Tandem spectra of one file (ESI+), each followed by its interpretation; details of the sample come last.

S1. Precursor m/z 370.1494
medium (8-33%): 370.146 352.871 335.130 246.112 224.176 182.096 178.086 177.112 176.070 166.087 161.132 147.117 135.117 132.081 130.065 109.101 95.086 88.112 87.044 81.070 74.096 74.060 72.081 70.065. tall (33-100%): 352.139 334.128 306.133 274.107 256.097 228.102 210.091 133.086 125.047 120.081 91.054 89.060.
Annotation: Ion C17H24NO8+; neutral C17H23NO8, RDBE 7; structure open. Observed at 1.5 min.
Assigned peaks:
  m/z 70.065 C4H8N+
  m/z 72.081 C4H10N+
  m/z 74.060 C3H8NO+
  m/z 74.096 C4H12N+
  m/z 81.070 C6H9+
  m/z 87.044 C4H7O2+
  m/z 88.112 C5H14N+
  m/z 89.060 C4H9O2+
  m/z 91.054 C7H7+
  m/z 95.086 C7H11+
  m/z 109.101 C8H13+
  m/z 120.081 C8H10N+
  m/z 125.047 C6H7NO2+•
  m/z 130.065 C9H8N+
  m/z 132.081 C9H10N+
  m/z 135.117 C10H15+
  m/z 147.117 C11H15+
  m/z 161.132 C12H17+
  m/z 166.087 C9H12NO2+
  m/z 176.070 C10H10NO2+
  m/z 177.112 C8H17O4+
  m/z 178.086 C10H12NO2+
  m/z 182.096 C13H12N+
  m/z 210.091 C14H12NO+
  m/z 228.102 C14H14NO2+
  m/z 246.112 C14H16NO3+
  m/z 256.097 C15H14NO3+
  m/z 274.107 C15H16NO4+
  m/z 306.133 C16H20NO5+
  m/z 334.128 C17H20NO6+
  m/z 352.139 C17H22NO7+
  m/z 370.146 C17H24NO8+ (precursor)

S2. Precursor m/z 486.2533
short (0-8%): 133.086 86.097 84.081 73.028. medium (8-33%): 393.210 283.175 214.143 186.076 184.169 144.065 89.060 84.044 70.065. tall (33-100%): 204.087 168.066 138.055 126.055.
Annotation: The ion is C20H40NO12+. Confidence 0.94. Observed at 1.6 min.
Assigned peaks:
  m/z 70.065 C4H8N+
  m/z 73.028 C3H5O2+
  m/z 84.044 C4H6NO+
  m/z 84.081 C5H10N+
  m/z 86.097 C5H12N+
  m/z 89.060 C4H9O2+
  m/z 126.055 C6H8NO2+
  m/z 138.055 C7H8NO2+
  m/z 144.065 C6H10NO3+
  m/z 168.066 C8H10NO3+
  m/z 184.169 C11H22NO+
  m/z 186.076 C8H12NO4+
  m/z 204.087 C8H14NO5+
  m/z 214.143 C11H20NO3+
  m/z 283.175 C12H27O7+

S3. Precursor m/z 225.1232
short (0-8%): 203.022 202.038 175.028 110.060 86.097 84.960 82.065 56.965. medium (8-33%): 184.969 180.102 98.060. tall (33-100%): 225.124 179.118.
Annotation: The ion is C11H17N2O3+. Confidence 0.98. Observed at 1.6 min.
Assigned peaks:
  m/z 82.065 C5H8N+
  m/z 86.097 C5H12N+
  m/z 98.060 C5H8NO+
  m/z 110.060 C6H8NO+
  m/z 179.118 C10H15N2O+
  m/z 180.102 C10H14NO2+
  m/z 225.124 C11H17N2O3+ (precursor)

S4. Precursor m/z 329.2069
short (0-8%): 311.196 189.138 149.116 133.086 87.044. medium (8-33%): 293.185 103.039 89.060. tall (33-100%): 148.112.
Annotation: Ion formula probably C16H29N2O5+. Confidence 0.57. Observed at 1.6 min.
Assigned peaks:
  m/z 87.044 C4H7O2+
  m/z 89.060 C4H9O2+
  m/z 103.039 C4H7O3+
  m/z 148.112 C10H14N+
  m/z 293.185 C16H25N2O3+
  m/z 311.196 C16H27N2O4+

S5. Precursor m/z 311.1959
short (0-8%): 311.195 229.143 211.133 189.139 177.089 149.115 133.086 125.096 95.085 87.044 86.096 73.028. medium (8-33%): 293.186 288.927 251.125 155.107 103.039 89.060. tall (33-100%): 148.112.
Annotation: Ion formula probably C16H27N2O4+. Confidence 0.88. Observed at 1.6 min.
Assigned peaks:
  m/z 73.028 C3H5O2+
  m/z 86.096 C5H12N+
  m/z 87.044 C4H7O2+
  m/z 95.085 C7H11+
  m/z 103.039 C4H7O3+
  m/z 125.096 C8H13O+
  m/z 148.112 C10H14N+
  m/z 155.107 C9H15O2+
  m/z 189.139 C12H17N2+
  m/z 211.133 C12H19O3+
  m/z 229.143 C12H21O4+
  m/z 293.186 C16H25N2O3+
  m/z 311.195 C16H27N2O4+ (precursor)

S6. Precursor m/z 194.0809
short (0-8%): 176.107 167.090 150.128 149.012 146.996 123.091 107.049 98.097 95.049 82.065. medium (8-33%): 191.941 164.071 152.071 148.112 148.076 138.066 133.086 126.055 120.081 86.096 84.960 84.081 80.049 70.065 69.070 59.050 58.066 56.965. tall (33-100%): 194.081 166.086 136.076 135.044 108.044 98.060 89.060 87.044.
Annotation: The ion is C10H12NO3+. Confidence 0.99. Observed at 1.8 min.
Assigned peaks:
  m/z 58.066 C3H8N+
  m/z 59.050 C3H7O+
  m/z 69.070 C5H9+
  m/z 70.065 C4H8N+
  m/z 80.049 C5H6N+
  m/z 82.065 C5H8N+
  m/z 87.044 C4H7O2+
  m/z 89.060 C4H9O2+
  m/z 95.049 C6H7O+
  m/z 98.060 C5H8NO+
  m/z 107.049 C7H7O+
  m/z 108.044 C6H6NO+
  m/z 120.081 C8H10N+
  m/z 126.055 C6H8NO2+
  m/z 135.044 C8H7O2+
  m/z 136.076 C8H10NO+
  m/z 148.076 C9H10NO+
  m/z 152.071 C8H10NO2+
  m/z 164.071 C9H10NO2+
  m/z 166.086 C9H12NO2+
  m/z 194.081 C10H12NO3+ (precursor)

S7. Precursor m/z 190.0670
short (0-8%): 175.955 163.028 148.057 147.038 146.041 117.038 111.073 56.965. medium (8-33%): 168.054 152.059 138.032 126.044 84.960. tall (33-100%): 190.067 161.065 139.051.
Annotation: Unassigned. Observed at 2.1 min.

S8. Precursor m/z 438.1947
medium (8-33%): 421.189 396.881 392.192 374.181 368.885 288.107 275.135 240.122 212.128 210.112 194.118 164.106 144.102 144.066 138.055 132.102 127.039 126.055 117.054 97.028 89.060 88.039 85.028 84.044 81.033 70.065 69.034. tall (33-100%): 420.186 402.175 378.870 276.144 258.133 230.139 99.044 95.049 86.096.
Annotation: The ion is C18H32NO11+. Confidence 0.99. Observed at 2.1 min.
Assigned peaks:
  m/z 69.034 C4H5O+
  m/z 70.065 C4H8N+
  m/z 81.033 C5H5O+
  m/z 84.044 C4H6NO+
  m/z 85.028 C4H5O2+
  m/z 86.096 C5H12N+
  m/z 88.039 C3H6NO2+
  m/z 89.060 C4H9O2+
  m/z 95.049 C6H7O+
  m/z 97.028 C5H5O2+
  m/z 99.044 C5H7O2+
  m/z 117.054 C5H9O3+
  m/z 126.055 C6H8NO2+
  m/z 127.039 C6H7O3+
  m/z 132.102 C6H14NO2+
  m/z 138.055 C7H8NO2+
  m/z 144.066 C6H10NO3+
  m/z 144.102 C7H14NO2+
  m/z 164.106 C10H14NO+
  m/z 194.118 C11H16NO2+
  m/z 210.112 C11H16NO3+
  m/z 212.128 C11H18NO3+
  m/z 230.139 C11H20NO4+
  m/z 240.122 C12H18NO4+
  m/z 258.133 C12H20NO5+
  m/z 276.144 C12H22NO6+
  m/z 288.107 C12H18NO7+
  m/z 374.181 C17H28NO8+
  m/z 392.192 C17H30NO9+
  m/z 402.175 C18H28NO9+
  m/z 420.186 C18H30NO10+

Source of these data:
Organism or sample type: Homo sapiens
Mass spectrometer: Q Exactive
Study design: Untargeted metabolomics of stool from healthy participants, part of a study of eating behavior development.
Sample metadata: material: stool; extract: ethanol-water (9:1); method: C18 RP-UHPLC, Q Exactive, positive mode; clinical group: healthy
Dataset: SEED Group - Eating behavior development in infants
